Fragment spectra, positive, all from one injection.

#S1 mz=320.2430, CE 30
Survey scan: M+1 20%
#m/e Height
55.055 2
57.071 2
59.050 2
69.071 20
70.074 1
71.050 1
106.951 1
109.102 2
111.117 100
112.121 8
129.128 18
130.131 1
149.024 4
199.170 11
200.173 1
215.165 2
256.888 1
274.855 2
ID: Ion C16H34NO5+, likely [M+NH4]+ of C16H30O5; structure open. (p = 0.96). RT = 18.7 min.
Peak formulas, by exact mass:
- 199.170 C12H23O2+ (loss of C4H11NO3)
- 129.128 C8H17O+ (loss of C8H17NO4)
- 111.117 C8H15+
- 69.071 C5H9+

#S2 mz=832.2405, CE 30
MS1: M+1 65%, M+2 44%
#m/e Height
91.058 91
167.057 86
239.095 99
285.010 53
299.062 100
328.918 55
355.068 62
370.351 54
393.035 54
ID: No annotation. RT = 18.9 min

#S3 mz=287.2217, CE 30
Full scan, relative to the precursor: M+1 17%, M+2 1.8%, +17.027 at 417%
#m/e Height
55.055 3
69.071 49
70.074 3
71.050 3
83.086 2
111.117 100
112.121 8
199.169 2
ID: 2,2,4-Trimethyl-1,3-pentadienol diisobutyrate, CC(C)C(=O)OCC(C)(C)C(OC(=O)C(C)C)C(C)C; C16H30O4, [M+H]+. No standard was run. Class: Carboxylic acids and derivatives. (p = 0.93). RT = 18.9 min.
Peak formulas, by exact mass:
- 111.117 C8H15+ (loss of C8H16O4)
- 69.071 C5H9+
Ranked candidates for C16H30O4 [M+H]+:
- 2,2,4-Trimethyl-1,3-pentadienol diisobutyrate, CC(C)C(=O)OCC(C)(C)C(OC(=O)C(C)C)C(C)C, p=0.93
- none of these, p=0.07

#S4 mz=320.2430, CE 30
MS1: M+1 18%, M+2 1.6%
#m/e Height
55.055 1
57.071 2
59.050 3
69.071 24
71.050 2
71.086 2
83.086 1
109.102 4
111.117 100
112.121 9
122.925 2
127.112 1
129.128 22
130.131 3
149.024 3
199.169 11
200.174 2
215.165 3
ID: Ion C16H34NO5+, likely [M+NH4]+ of C16H30O5; structure open. (p = 0.95). RT = 19.0 min.
Peak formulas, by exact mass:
- 199.169 C12H23O2+ (loss of C4H11NO3)
- 129.128 C8H17O+ (loss of C8H17NO4)
- 111.117 C8H15+
- 69.071 C5H9+

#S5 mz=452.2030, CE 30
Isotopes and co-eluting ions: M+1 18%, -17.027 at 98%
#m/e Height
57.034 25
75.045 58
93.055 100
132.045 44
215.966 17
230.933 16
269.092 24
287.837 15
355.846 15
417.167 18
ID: Ion C21H30N3O8+, likely [M+NH4]+ of C21H26N2O8; structure open. (p = 0.91). RT = 18.8 min.
Peak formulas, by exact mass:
- 417.167 C21H25N2O7+ (loss of H2O + NH3)
- 132.045 C8H6NO+
- 93.055 C3H9O3+
- 75.045 C3H7O2+
- 57.034 C3H5O+
Ranked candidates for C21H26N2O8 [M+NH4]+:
- O=C(Nc1ccc(Cc2ccc(NC(=O)OCC(O)CO)cc2)cc1)OCC(O)CO (in silico), p=0.21
- O=C(Nc1ccc(Cc2ccc(NC(=O)OC(CO)CO)cc2)cc1)OC(CO)CO, p=0.06
- none of these, p=0.73

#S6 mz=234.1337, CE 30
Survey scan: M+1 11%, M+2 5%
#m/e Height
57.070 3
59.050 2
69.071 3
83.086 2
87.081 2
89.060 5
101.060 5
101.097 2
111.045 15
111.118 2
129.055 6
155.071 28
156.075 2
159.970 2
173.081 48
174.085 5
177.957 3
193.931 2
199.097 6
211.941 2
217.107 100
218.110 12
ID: Ion formula C10H20NO5+; adduct and structure open. (p = 1.00). RT = 18.9 min.
Peak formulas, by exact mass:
- 217.107 C10H17O5+ (loss of NH3)
- 199.097 C10H15O4+ (loss of H2O + NH3)
- 173.081 C8H13O4+ (loss of C2H7NO)
- 155.071 C8H11O3+ (loss of C2H9NO2)
- 129.055 C6H9O3+ (loss of C4H11NO2)
- 111.045 C6H7O2+ (loss of C4H13NO3)
- 101.060 C5H9O2+ (loss of C5H11NO3)
- 89.060 C4H9O2+ (loss of C6H11NO3)

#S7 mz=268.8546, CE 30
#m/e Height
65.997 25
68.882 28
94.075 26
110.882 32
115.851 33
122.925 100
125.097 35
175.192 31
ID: No annotation. RT = 19.0 min

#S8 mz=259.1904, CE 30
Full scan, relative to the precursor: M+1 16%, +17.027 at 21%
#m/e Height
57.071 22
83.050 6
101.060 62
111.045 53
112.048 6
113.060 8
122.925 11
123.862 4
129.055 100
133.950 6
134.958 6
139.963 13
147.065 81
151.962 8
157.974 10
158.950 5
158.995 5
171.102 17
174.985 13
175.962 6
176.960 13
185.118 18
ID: Ion C14H27O4+, likely [M+H]+ of C14H26O4; structure open. (p = 0.98). RT = 18.8 min.
Peak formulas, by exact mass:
- 185.118 C10H17O3+ (loss of C4H10O)
- 171.102 C9H15O3+ (loss of C5H12O)
- 147.065 C6H11O4+ (loss of C8H16)
- 129.055 C6H9O3+ (loss of C8H18O)
- 113.060 C6H9O2+ (loss of C8H18O2)
- 111.045 C6H7O2+ (loss of C8H20O2)
- 101.060 C5H9O2+ (loss of C9H18O2)
- 83.050 C5H7O+ (loss of C9H20O3)
- 57.071 C4H9+
Ranked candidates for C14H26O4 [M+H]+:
- Diisobutyl adipate, CC(C)COC(=O)CCCCC(=O)OCC(C)C, p=0.49
- dibutyladipate, CCCCOC(=O)CCCCC(=O)OCCCC, p=0.13
- none of these, p=0.38

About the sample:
Organism listed for the study: Reticulitermes speratus
Mass spectrometer: Q Exactive
Run details: organism: Reticulitermes speratus; isolate: QF_MT548; tissue: Queen food
Accession: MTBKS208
